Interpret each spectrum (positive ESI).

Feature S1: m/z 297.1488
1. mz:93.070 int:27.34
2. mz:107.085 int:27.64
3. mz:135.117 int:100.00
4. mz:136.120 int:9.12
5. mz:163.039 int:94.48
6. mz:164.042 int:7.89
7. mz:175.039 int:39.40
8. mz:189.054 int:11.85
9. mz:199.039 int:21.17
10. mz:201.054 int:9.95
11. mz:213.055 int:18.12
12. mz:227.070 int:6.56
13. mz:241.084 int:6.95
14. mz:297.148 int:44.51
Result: The ion is C19H21O3+. Likely class: Prenol lipids. Retention time: 6.2 min.
Peak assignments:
- 93.070 = C7H9+
- 107.085 = C8H11+
- 135.117 = C10H15+
- 163.039 = C9H7O3+
- 175.039 = C10H7O3+
- 189.054 = C11H9O3+
- 199.039 = C12H7O3+
- 201.054 = C12H9O3+
- 213.055 = C13H9O3+
- 227.070 = C14H11O3+
- 241.084 = C15H13O3+
- 297.148 = C19H21O3+ (precursor)

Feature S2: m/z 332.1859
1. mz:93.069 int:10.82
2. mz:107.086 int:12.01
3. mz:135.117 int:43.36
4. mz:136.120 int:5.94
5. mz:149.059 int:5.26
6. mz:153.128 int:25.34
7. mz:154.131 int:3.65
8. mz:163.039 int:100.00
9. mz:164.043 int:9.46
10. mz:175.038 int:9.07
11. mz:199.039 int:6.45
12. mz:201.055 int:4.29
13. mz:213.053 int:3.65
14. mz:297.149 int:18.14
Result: C19H26NO4+; most likely C19H22O4 as [M+NH4]+. No structure assigned. Retention time: 6.2 min.
Candidates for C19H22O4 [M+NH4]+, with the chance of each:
- 10% CC(=CCOc1ccc2ccc(=O)oc2c1)CCC1OC1(C)C
- 3% C=C(C)C(O)CCC(C)=CCOc1ccc2ccc(=O)oc2c1
- 87% something else
Peak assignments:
- 93.069 = C7H9+
- 107.086 = C8H11+
- 135.117 = C10H15+
- 149.059 = C9H9O2+
- 153.128 = C10H17O+
- 163.039 = C9H7O3+
- 175.038 = C10H7O3+
- 201.055 = C12H9O3+
- 297.149 = C19H21O3+

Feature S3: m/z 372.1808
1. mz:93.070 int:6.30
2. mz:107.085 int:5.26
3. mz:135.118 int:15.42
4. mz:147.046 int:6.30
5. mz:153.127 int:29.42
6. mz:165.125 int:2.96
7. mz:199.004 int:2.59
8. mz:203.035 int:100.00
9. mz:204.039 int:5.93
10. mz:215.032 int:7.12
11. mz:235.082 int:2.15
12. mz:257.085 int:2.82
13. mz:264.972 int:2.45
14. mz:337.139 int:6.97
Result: C21H26NO5+; most likely C21H22O5 as [M+NH4]+. No structure assigned. Likely class: Coumarins and derivatives. Retention time: 6.7 min.
Candidates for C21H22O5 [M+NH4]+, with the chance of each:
- 17% Epoxybergamottin, CC(=CCOc1c2ccoc2cc2oc(=O)ccc12)CCC1OC1(C)C
- 83% something else
Peak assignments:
- 93.070 = C7H9+
- 107.085 = C8H11+
- 135.118 = C10H15+
- 153.127 = C10H17O+
- 203.035 = C11H7O4+
- 215.032 = C12H7O4+

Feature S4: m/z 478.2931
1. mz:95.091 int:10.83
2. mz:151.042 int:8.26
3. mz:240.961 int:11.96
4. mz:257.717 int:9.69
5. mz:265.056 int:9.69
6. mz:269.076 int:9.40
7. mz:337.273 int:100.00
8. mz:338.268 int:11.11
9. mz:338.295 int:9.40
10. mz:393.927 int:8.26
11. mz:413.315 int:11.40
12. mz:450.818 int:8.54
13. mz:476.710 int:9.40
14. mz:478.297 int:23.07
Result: [M+H]+ of LPE 18:2, C23H44NO7P (rule-based lipid annotation). Retention time: 6.8 min.
Peak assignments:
- 269.076 = C9H18O7P+
- 337.273 = C21H37O3+
- 338.268 = C20H36NO3+
- 478.297 = C23H45NO7P+ (precursor)

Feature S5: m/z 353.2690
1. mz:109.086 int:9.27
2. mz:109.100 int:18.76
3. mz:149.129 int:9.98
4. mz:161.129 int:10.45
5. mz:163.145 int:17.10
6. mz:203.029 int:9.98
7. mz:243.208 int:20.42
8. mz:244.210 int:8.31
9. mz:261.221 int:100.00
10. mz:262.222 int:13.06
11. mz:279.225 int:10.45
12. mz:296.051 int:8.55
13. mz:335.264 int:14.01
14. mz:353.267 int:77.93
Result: The ion is C21H37O4+. Retention time: 6.9 min.
Peak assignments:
- 109.100 = C8H13+
- 243.208 = C18H27+
- 261.221 = C18H29O+
- 353.267 = C21H37O4+ (precursor)

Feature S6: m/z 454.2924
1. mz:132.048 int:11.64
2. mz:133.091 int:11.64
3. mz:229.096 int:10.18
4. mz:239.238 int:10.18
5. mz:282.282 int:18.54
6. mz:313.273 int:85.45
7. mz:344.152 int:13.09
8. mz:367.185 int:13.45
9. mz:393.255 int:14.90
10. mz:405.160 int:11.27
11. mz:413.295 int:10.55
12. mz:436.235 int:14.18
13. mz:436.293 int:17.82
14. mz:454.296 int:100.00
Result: lysophosphatidylethanolamine; LPE 16:0; C21H44NO7P; [M+H]+. The spectrum gives chain length, not branching or attachment site. Retention time: 7.2 min.
Peak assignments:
- 239.238 = C16H31O+
- 313.273 = C19H37O3+
- 367.185 = C16H32O7P+
- 454.296 = C21H45NO7P+ (precursor)

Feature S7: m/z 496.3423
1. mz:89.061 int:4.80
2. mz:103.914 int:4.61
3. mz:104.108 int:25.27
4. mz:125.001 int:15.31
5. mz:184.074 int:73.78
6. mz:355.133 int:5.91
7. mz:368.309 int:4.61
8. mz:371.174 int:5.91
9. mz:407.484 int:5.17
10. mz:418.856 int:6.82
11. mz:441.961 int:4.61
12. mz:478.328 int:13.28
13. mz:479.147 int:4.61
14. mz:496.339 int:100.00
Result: Lipid: LPC 16:0 (C24H50NO7P, [M+H]+). Retention time: 7.3 min.
Peak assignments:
- 104.108 = C5H14NO+
- 125.001 = C2H6O4P+
- 478.328 = C24H49NO6P+
- 496.339 = C24H51NO7P+ (precursor)

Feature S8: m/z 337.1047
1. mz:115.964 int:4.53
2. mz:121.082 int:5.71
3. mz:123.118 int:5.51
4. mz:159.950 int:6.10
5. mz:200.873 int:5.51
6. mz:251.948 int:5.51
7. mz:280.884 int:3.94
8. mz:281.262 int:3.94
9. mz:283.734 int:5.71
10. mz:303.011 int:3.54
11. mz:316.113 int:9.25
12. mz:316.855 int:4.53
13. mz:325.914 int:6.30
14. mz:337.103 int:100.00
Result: No confident match or formula. Retention time: 7.4 min.

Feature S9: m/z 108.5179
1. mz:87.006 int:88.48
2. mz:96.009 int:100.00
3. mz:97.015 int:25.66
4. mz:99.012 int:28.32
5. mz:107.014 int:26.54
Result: Not annotated. Retention time: 8.1 min.

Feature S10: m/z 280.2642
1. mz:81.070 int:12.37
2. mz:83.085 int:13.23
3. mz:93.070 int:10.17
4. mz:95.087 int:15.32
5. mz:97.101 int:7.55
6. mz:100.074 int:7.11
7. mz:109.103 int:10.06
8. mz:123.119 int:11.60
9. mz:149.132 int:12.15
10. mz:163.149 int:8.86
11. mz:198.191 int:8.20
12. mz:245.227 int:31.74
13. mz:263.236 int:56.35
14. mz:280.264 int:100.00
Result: The ion is C18H34NO+. Retention time: 8.6 min.
Peak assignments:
- 81.070 = C6H9+
- 83.085 = C6H11+
- 93.070 = C7H9+
- 97.101 = C7H13+
- 149.132 = C11H17+
- 163.149 = C12H19+
- 245.227 = C18H29+
- 263.236 = C18H31O+
- 280.264 = C18H34NO+ (precursor)

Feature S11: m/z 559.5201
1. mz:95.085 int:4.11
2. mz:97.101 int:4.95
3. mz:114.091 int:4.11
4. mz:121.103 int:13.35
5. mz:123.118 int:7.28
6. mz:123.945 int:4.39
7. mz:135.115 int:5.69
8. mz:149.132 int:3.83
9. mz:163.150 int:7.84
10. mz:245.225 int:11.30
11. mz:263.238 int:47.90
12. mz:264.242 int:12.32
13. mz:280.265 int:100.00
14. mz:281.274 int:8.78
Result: The ion is C36H67N2O2+. Retention time: 8.8 min.
Peak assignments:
- 95.085 = C7H11+
- 97.101 = C7H13+
- 114.091 = C6H12NO+
- 245.225 = C18H29+
- 263.238 = C18H31O+
- 280.265 = C18H34NO+

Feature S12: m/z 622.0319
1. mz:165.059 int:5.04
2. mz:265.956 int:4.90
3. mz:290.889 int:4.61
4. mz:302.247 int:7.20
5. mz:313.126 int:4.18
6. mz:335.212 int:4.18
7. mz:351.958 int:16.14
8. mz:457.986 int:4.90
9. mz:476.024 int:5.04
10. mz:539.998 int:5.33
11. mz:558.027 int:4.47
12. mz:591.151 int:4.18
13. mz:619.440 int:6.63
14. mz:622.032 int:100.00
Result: No annotation. Retention time: 8.9 min.

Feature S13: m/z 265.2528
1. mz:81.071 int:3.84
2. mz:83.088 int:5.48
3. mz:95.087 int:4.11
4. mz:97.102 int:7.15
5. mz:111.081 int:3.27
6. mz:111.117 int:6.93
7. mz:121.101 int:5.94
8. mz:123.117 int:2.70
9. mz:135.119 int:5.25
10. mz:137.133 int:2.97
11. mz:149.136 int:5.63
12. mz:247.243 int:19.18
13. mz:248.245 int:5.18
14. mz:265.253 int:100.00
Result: The ion is C18H33O+. Likely class: Fatty Acyls. Retention time: 9.4 min.
Peak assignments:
- 81.071 = C6H9+
- 97.102 = C7H13+
- 111.081 = C7H11O+
- 111.117 = C8H15+
- 121.101 = C9H13+
- 123.117 = C9H15+
- 137.133 = C10H17+
- 247.243 = C18H31+
- 265.253 = C18H33O+ (precursor)

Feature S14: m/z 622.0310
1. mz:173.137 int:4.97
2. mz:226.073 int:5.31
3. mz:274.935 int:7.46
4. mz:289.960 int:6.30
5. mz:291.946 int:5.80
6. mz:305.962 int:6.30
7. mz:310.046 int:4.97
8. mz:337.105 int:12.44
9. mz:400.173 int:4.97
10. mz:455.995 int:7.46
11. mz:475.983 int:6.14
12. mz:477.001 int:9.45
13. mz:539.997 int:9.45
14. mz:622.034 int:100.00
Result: Unassigned. Retention time: 9.5 min.

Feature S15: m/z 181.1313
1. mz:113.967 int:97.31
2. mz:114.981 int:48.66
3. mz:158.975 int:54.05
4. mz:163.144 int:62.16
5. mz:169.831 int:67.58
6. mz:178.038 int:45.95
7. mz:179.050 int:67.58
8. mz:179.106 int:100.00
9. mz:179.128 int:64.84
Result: No annotation. Retention time: 9.6 min.

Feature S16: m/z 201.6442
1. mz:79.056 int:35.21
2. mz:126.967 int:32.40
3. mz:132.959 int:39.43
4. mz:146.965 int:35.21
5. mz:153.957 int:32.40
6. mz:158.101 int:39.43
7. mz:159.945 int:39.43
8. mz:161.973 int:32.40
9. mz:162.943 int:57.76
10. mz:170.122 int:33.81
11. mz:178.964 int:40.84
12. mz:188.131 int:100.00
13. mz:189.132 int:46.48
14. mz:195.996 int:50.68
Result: No annotation. Retention time: 9.6 min.

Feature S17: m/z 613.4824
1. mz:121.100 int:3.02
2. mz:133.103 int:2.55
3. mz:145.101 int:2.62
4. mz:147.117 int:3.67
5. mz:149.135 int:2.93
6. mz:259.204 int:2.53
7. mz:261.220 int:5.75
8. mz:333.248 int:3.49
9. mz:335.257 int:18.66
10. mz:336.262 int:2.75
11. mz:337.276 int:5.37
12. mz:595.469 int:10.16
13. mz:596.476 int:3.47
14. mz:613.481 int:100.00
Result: C39H65O5+; most likely C39H64O5 as [M+H]+. No structure assigned. Likely class: Glycerolipids. Retention time: 11.2 min.
Peak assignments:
- 121.100 = C9H13+
- 145.101 = C11H13+
- 147.117 = C11H15+
- 259.204 = C18H27O+
- 261.220 = C18H29O+
- 335.257 = C21H35O3+
- 337.276 = C21H37O3+
- 595.469 = C39H63O4+
- 613.481 = C39H65O5+ (precursor)

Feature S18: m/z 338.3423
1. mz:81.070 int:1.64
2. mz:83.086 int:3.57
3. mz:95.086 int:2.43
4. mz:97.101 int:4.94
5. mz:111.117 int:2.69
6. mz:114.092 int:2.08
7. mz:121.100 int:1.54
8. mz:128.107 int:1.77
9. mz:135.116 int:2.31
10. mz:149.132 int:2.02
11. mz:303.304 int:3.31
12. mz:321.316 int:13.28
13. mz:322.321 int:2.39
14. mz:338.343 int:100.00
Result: [M+H]+ of FA 22:1 amide, C22H43NO; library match, given at the level the spectrum supports. Compound class: fatty acid amide. Retention time: 11.4 min.
Peak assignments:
- 81.070 = C6H9+
- 83.086 = C6H11+
- 95.086 = C7H11+
- 97.101 = C7H13+
- 111.117 = C8H15+
- 114.092 = C6H12NO+
- 121.100 = C9H13+
- 128.107 = C7H14NO+
- 135.116 = C10H15+
- 149.132 = C11H17+
- 303.304 = C22H39+
- 321.316 = C22H41O+
- 338.343 = C22H44NO+ (precursor)

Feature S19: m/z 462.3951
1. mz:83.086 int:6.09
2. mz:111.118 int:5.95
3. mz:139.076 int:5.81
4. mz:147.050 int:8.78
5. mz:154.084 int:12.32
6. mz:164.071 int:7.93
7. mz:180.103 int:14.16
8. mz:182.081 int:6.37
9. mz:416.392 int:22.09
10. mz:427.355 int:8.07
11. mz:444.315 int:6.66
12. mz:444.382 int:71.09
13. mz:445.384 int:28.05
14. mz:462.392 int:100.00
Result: The ion is C29H52NO3+. Retention time: 11.4 min.
Peak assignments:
- 83.086 = C6H11+
- 111.118 = C8H15+
- 139.076 = C8H11O2+
- 164.071 = C9H10NO2+
- 180.103 = C10H14NO2+
- 182.081 = C9H12NO3+
- 427.355 = C29H47O2+
- 444.382 = C29H50NO2+
- 462.392 = C29H52NO3+ (precursor)

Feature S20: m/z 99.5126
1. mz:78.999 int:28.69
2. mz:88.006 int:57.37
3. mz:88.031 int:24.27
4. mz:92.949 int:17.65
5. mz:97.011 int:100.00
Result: No annotation. Retention time: 11.8 min.

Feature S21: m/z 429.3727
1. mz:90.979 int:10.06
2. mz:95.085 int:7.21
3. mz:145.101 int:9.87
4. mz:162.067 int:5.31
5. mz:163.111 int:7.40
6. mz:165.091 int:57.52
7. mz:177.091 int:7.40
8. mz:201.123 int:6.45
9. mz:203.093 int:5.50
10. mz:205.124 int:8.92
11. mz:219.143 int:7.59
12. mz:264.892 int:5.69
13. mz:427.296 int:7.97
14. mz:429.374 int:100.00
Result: The ion is C29H49O2+. Retention time: 12.8 min.
Peak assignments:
- 95.085 = C7H11+
- 145.101 = C11H13+
- 163.111 = C11H15O+
- 165.091 = C10H13O2+
- 177.091 = C11H13O2+
- 205.124 = C13H17O2+
- 429.374 = C29H49O2+ (precursor)

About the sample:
Species: Citrus sinensis
Mass spectrometer: maXis 4G
Preparation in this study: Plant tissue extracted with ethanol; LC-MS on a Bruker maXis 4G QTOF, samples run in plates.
Run details: health: Sick; strain: Ruby Red; genotype: rootstock: 897 (Cleo x Flying Dragon Trifoliate); material: Leaf; hlb disease rating: 4
Project: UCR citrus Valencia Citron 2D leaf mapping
